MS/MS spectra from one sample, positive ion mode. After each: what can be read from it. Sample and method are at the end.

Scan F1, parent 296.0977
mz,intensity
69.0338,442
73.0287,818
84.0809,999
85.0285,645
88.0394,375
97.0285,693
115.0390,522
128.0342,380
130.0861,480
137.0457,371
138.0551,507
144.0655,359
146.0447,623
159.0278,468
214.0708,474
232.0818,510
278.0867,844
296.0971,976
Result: C10H18NO9+; most likely C10H17NO9 as [M+H]+. No structure assigned. Eluted at 0.3 min.
Peaks:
  m/z 296.0971 C10H18NO9+ (precursor)
  m/z 278.0867 C10H16NO8+ (loss of H2O)
  m/z 232.0818 C9H14NO6+ (loss of CH2O2 + H2O)
  m/z 214.0708 C9H12NO5+ (loss of CH6O4)
  m/z 146.0447 C5H8NO4+
  m/z 144.0655 C6H10NO3+
  m/z 138.0551 C7H8NO2+
  m/z 130.0861 C6H12NO2+
  m/z 128.0342 C5H6NO3+
  m/z 115.0390 C5H7O3+
  m/z 97.0285 C5H5O2+
  m/z 88.0394 C3H6NO2+
  m/z 85.0285 C4H5O2+
  m/z 84.0809 C5H10N+
  m/z 73.0287 C3H5O2+
  m/z 69.0338 C4H5O+
Structure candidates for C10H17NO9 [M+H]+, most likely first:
  O=C(O)CC(NCC1(O)OC(CO)C(O)C1O)C(=O)O 0.20
  O=C(O)CC(NCC(=O)C(O)C(O)C(O)CO)C(=O)O 0.10
  other 0.70

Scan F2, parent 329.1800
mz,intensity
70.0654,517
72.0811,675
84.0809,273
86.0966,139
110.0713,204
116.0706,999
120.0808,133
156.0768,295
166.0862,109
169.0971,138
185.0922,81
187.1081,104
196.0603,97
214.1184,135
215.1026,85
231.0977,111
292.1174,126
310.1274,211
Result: C14H25N4O5+; most likely C14H24N4O5 as [M+H]+. No structure assigned. Eluted at 0.5 min.
Peaks:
  m/z 231.0977 C9H15N2O5+ (loss of C5H10N2)
  m/z 215.1026 C9H15N2O4+
  m/z 214.1184 C9H16N3O3+
  m/z 196.0603 C9H10NO4+
  m/z 187.1081 C8H15N2O3+
  m/z 185.0922 C8H13N2O3+
  m/z 169.0971 C8H13N2O2+
  m/z 166.0862 C9H12NO2+
  m/z 156.0768 C6H10N3O2+
  m/z 120.0808 C8H10N+
  m/z 116.0706 C5H10NO2+
  m/z 110.0713 C5H8N3+
  m/z 86.0966 C5H12N+
  m/z 84.0809 C5H10N+
  m/z 72.0811 C4H10N+
  m/z 70.0654 C4H8N+
Structure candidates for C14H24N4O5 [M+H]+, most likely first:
  Val-Asn-Pro, CC(C)C(N)C(=O)NC(CC(N)=O)C(=O)N1CCCC1C(=O)O 0.47
  other 0.53

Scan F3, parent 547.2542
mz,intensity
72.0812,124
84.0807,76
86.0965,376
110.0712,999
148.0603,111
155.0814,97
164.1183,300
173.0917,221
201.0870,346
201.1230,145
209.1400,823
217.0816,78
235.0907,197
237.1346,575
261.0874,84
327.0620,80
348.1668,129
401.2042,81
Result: C25H35N6O8+; most likely C25H34N6O8 as [M+H]+. No structure assigned. Likely class: Polypeptides. Eluted at 0.8 min.
Peaks:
  m/z 401.2042 C17H29N4O7+
  m/z 327.0620 C16H11N2O6+
  m/z 217.0816 C8H13N2O5+
  m/z 209.1400 C10H17N4O+
  m/z 201.1230 C9H17N2O3+
  m/z 201.0870 C8H13N2O4+
  m/z 173.0917 C7H13N2O3+
  m/z 164.1183 C9H14N3+
  m/z 155.0814 C7H11N2O2+
  m/z 148.0603 C5H10NO4+
  m/z 110.0712 C5H8N3+
  m/z 86.0965 C5H12N+
  m/z 84.0807 C5H10N+
  m/z 72.0812 C4H10N+
Structure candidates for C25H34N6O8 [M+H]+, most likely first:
  CC(C)C(NC(=O)C(N)Cc1cnc[nH]1)C(=O)NC(CCC(=O)O)C(=O)NC(Cc1ccc(O)cc1)C(=O)O (in silico) 0.22
  other 0.78

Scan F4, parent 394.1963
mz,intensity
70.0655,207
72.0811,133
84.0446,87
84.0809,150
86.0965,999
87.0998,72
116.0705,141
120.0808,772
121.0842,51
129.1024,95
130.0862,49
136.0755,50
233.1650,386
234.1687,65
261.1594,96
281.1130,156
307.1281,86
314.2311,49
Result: C19H28N3O6+; most likely C19H27N3O6 as [M+H]+. No structure assigned. Likely class: Carboxylic acids and derivatives. Eluted at 1.8 min.
Peaks:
  m/z 307.1281 C15H19N2O5+ (loss of C4H9NO)
  m/z 281.1130 C13H17N2O5+
  m/z 261.1594 C15H21N2O2+
  m/z 233.1650 C14H21N2O+
  m/z 136.0755 C8H10NO+
  m/z 130.0862 C6H12NO2+
  m/z 129.1024 C6H13N2O+
  m/z 120.0808 C8H10N+
  m/z 116.0705 C5H10NO2+
  m/z 86.0965 C5H12N+
  m/z 84.0809 C5H10N+
  m/z 84.0446 C4H6NO+
  m/z 72.0811 C4H10N+
  m/z 70.0655 C4H8N+
Structure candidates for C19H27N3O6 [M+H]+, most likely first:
  Ile-Phe-Asp, CCC(C)C(N)C(=O)NC(Cc1ccccc1)C(=O)NC(CC(=O)O)C(=O)O 0.51
  Leu-Phe-Asp, CC(C)CC(N)C(=O)NC(Cc1ccccc1)C(=O)NC(CC(=O)O)C(=O)O 0.09
  other 0.40

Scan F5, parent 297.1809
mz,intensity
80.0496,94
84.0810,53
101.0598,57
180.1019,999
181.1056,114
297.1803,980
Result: Ion formula probably C15H25N2O4+. This ion alone may not settle the call. Eluted at 1.9 min.
Peaks:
  m/z 297.1803 C15H25N2O4+ (precursor)
  m/z 180.1019 C10H14NO2+
  m/z 101.0598 C5H9O2+
  m/z 84.0810 C5H10N+
  m/z 80.0496 C5H6N+

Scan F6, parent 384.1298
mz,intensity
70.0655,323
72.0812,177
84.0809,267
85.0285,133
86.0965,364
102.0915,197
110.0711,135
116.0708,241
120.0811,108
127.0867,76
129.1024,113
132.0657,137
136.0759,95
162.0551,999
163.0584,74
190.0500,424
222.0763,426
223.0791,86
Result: C17H22NO9+; most likely C17H21NO9 as [M+H]+. No structure assigned. Eluted at 2.0 min.
Peaks:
  m/z 222.0763 C11H12NO4+
  m/z 190.0500 C10H8NO3+
  m/z 162.0551 C9H8NO2+
  m/z 136.0759 C8H10NO+
  m/z 132.0657 C5H10NO3+
  m/z 120.0811 C8H10N+
  m/z 116.0708 C5H10NO2+
  m/z 102.0915 C5H12NO+
  m/z 86.0965 C5H12N+
  m/z 85.0285 C4H5O2+
  m/z 84.0809 C5H10N+
  m/z 72.0812 C4H10N+
  m/z 70.0655 C4H8N+

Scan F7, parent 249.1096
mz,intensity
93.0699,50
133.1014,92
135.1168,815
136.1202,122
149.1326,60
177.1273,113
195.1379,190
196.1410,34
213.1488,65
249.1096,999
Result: The ion is C12H18NaO4+. This ion alone may not settle the call. Eluted at 2.2 min.
Peaks:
  m/z 249.1096 C12H18NaO4+ (precursor)
  m/z 135.1168 C10H15+
  m/z 93.0699 C7H9+

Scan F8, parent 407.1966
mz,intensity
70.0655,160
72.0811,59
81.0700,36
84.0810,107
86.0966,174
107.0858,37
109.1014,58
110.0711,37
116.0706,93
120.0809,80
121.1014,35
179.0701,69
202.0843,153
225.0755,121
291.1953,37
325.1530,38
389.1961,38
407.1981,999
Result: Level 4: C21H27FN2O5 | [M+H]+. Eluted at 2.7 min.
Peaks:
  m/z 407.1981 C21H28FN2O5+ (precursor)
  m/z 325.1530 C19H21N2O3+ (loss of C2H7FO2)
  m/z 225.0755 C11H13O5+
  m/z 179.0701 C10H11O3+
  m/z 120.0809 C8H10N+
  m/z 116.0706 C5H10NO2+
  m/z 109.1014 C8H13+
  m/z 86.0966 C5H12N+
  m/z 84.0810 C5H10N+
  m/z 81.0700 C6H9+
  m/z 72.0811 C4H10N+
  m/z 70.0655 C4H8N+

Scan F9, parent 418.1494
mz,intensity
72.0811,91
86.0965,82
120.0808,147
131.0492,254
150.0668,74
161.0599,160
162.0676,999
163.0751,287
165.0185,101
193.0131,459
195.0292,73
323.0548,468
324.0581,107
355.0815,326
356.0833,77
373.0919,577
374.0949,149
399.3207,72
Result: C21H24NO8+; most likely C21H20O8 as [M+NH4]+. No structure assigned. Likely class: Coumarinolignans. Eluted at 2.9 min.
Peaks:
  m/z 373.0919 C19H17O8+ (loss of C2H7N)
  m/z 355.0815 C19H15O7+ (loss of C2H9NO)
  m/z 323.0548 C18H11O6+ (loss of C3H13NO2)
  m/z 195.0292 C9H7O5+
  m/z 193.0131 C9H5O5+
  m/z 165.0185 C8H5O4+
  m/z 163.0751 C10H11O2+
  m/z 162.0676 C10H10O2+•
  m/z 161.0599 C10H9O2+
  m/z 131.0492 C9H7O+

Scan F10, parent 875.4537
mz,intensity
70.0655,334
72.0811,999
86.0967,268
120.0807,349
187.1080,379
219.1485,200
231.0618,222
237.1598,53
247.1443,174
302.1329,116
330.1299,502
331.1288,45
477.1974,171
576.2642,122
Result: C41H63N8O13+; most likely C41H62N8O13 as [M+H]+. No structure assigned. Likely class: Polypeptides. Eluted at 3.0 min.
Peaks:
  m/z 247.1443 C14H19N2O2+
  m/z 237.1598 C13H21N2O2+
  m/z 219.1485 C13H19N2O+
  m/z 187.1080 C8H15N2O3+
  m/z 120.0807 C8H10N+
  m/z 86.0967 C5H12N+
  m/z 72.0811 C4H10N+
  m/z 70.0655 C4H8N+

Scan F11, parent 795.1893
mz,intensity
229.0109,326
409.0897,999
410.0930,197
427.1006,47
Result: The ion is C40H36NaO16+. Likely class: Coumarinolignans. Eluted at 3.3 min.
Peaks:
  m/z 229.0109 C10H6NaO5+

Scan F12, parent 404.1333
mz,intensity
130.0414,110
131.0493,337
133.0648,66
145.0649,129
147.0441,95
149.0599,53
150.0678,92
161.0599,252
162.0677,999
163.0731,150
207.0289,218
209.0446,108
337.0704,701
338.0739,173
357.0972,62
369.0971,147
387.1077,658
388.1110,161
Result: [M+NH4]+ of C20H18O8: Cleomiscosin A, COc1cc(C2Oc3c(OC)cc4ccc(=O)oc4c3OC2CO)ccc1O, or an isomer much like it. Eluted at 3.3 min.
Peaks:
  m/z 387.1077 C20H19O8+ (loss of NH3)
  m/z 369.0971 C20H17O7+ (loss of H2O + NH3)
  m/z 357.0972 C19H17O7+ (loss of CH5NO)
  m/z 337.0704 C19H13O6+ (loss of CH9NO2)
  m/z 209.0446 C10H9O5+
  m/z 207.0289 C10H7O5+
  m/z 162.0677 C10H10O2+•
  m/z 161.0599 C10H9O2+
  m/z 149.0599 C9H9O2+
  m/z 147.0441 C9H7O2+
  m/z 145.0649 C10H9O+
  m/z 133.0648 C9H9O+
  m/z 131.0493 C9H7O+
  m/z 130.0414 C9H6O+•
Structure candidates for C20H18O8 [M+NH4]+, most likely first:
  Cleomiscosin A, COc1cc(C2Oc3c(OC)cc4ccc(=O)oc4c3OC2CO)ccc1O 0.37
  Cleomiscosin B, COc1cc(C2Oc3c(c(OC)cc4ccc(=O)oc34)OC2CO)ccc1O 0.19
  COc1ccc(C2Oc3c(OC)cc4ccc(=O)oc4c3OC2CO)cc1O 0.05
  other 0.39

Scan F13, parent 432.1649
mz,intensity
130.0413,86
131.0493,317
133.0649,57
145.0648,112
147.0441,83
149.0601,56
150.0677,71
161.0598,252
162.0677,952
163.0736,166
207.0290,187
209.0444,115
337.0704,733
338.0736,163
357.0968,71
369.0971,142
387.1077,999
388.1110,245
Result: C22H26NO8+; most likely C22H22O8 as [M+NH4]+. No structure assigned. Eluted at 3.3 min.
Peaks:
  m/z 387.1077 C20H19O8+ (loss of C2H7N)
  m/z 369.0971 C20H17O7+ (loss of C2H9NO)
  m/z 357.0968 C19H17O7+ (loss of C3H9NO)
  m/z 337.0704 C19H13O6+ (loss of C3H13NO2)
  m/z 209.0444 C10H9O5+
  m/z 207.0290 C10H7O5+
  m/z 162.0677 C10H10O2+•
  m/z 161.0598 C10H9O2+
  m/z 149.0601 C9H9O2+
  m/z 147.0441 C9H7O2+
  m/z 145.0648 C10H9O+
  m/z 133.0649 C9H9O+
  m/z 131.0493 C9H7O+
Structure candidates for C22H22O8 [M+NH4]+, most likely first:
  CCOc1ccc(C2Oc3c(c(OC)cc4ccc(=O)oc34)OC2CO)cc1OC 0.12
  other 0.88

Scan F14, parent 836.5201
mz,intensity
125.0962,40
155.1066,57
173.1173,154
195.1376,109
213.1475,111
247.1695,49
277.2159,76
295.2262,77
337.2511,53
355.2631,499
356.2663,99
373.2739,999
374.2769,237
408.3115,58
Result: No confident match or formula. Eluted at 3.8 min.

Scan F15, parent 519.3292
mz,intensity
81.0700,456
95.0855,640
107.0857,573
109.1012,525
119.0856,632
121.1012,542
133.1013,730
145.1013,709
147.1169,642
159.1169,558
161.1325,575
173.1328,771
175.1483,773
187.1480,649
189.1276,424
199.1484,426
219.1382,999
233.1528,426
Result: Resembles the [M+H]+ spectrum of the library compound (CC1CCC2(C(=O)O)CCC3(C)C(=CCC4C5(C)C(O)C(O)C(O)C(C)(C)C5CCC43C)C2C1(C)O, m/z 505.3524); the precursor differs by +O -H2. So [M+H]+ of C30H46O7. Treat the relationship as a lead only. Eluted at 4.1 min.
Peaks:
  m/z 233.1528 C15H21O2+
  m/z 219.1382 C14H19O2+
  m/z 199.1484 C15H19+
  m/z 189.1276 C13H17O+
  m/z 187.1480 C14H19+
  m/z 175.1483 C13H19+
  m/z 173.1328 C13H17+
  m/z 161.1325 C12H17+
  m/z 159.1169 C12H15+
  m/z 147.1169 C11H15+
  m/z 145.1013 C11H13+
  m/z 119.0856 C9H11+
  m/z 107.0857 C8H11+
  m/z 95.0855 C7H11+

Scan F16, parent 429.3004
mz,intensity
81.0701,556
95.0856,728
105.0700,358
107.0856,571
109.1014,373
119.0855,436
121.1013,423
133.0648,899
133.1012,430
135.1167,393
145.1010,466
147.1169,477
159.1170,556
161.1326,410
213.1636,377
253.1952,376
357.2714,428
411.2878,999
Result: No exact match. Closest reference: 9-acetyl-17-hydroxy-10,14-dimethyl-20-oxahexacyclo[11.9.0.0<2,10>.0<4,9>.0<14, 19>.0<19,21>]docosane, CC(=O)C12CCCCC1CC1C3CC4OC45CC(O)CCC5(C)C3CCC12C ([M+H]+ 387.2894), shifted by +42.0106 (+C2H2O). Likely C27H40O4, observed as [M+H]+. Treat the relationship as a lead only. Eluted at 4.1 min.
Peaks:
  m/z 411.2878 C27H39O3+ (loss of H2O)
  m/z 213.1636 C16H21+
  m/z 161.1326 C12H17+
  m/z 159.1170 C12H15+
  m/z 147.1169 C11H15+
  m/z 145.1010 C11H13+
  m/z 135.1167 C10H15+
  m/z 133.0648 C9H9O+
  m/z 119.0855 C9H11+
  m/z 109.1014 C8H13+
  m/z 107.0856 C8H11+
  m/z 105.0700 C8H9+
  m/z 95.0856 C7H11+
  m/z 81.0701 C6H9+

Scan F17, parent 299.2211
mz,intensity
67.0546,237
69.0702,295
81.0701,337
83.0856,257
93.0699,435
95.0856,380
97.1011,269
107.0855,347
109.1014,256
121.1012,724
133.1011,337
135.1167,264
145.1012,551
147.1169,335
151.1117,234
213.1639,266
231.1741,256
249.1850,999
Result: The ion is C17H31O4+. Eluted at 4.5 min.
Peaks:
  m/z 249.1850 C16H25O2+ (loss of CH6O2)
  m/z 231.1741 C16H23O+ (loss of CH8O3)
  m/z 213.1639 C16H21+ (loss of CH10O4)
  m/z 151.1117 C10H15O+
  m/z 147.1169 C11H15+
  m/z 145.1012 C11H13+
  m/z 135.1167 C10H15+
  m/z 109.1014 C8H13+
  m/z 107.0855 C8H11+
  m/z 97.1011 C7H13+
  m/z 95.0856 C7H11+
  m/z 93.0699 C7H9+
  m/z 83.0856 C6H11+
  m/z 81.0701 C6H9+
  m/z 69.0702 C5H9+
  m/z 67.0546 C5H7+

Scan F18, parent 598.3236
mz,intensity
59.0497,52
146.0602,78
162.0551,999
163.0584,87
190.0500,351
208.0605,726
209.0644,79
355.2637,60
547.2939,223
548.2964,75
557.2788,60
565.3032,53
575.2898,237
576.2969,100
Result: No annotation. Eluted at 4.6 min.

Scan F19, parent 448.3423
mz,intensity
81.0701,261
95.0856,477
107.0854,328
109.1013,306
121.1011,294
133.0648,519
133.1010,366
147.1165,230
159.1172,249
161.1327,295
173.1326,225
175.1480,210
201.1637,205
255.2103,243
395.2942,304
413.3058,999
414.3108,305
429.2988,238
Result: C27H46NO4+; most likely C27H42O4 as [M+NH4]+. No structure assigned. Likely class: Steroids and steroid derivatives. Eluted at 4.6 min.
Peaks:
  m/z 413.3058 C27H41O3+ (loss of H2O + NH3)
  m/z 395.2942 C27H39O2+ (loss of 2 H2O + NH3)
  m/z 255.2103 C19H27+
  m/z 201.1637 C15H21+
  m/z 175.1480 C13H19+
  m/z 173.1326 C13H17+
  m/z 161.1327 C12H17+
  m/z 159.1172 C12H15+
  m/z 147.1165 C11H15+
  m/z 133.0648 C9H9O+
  m/z 109.1013 C8H13+
  m/z 107.0854 C8H11+
  m/z 95.0856 C7H11+
  m/z 81.0701 C6H9+

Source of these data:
Organism: Mus musculus
Mass spectrometer: Q Exactive
Study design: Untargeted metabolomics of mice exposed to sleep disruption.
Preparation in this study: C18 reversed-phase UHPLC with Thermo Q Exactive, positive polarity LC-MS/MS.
Treatment: sleep disruption (group not specified)
Method: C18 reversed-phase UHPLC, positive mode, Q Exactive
Strain: C57BL/6N
Dataset: ONR MouseStudy
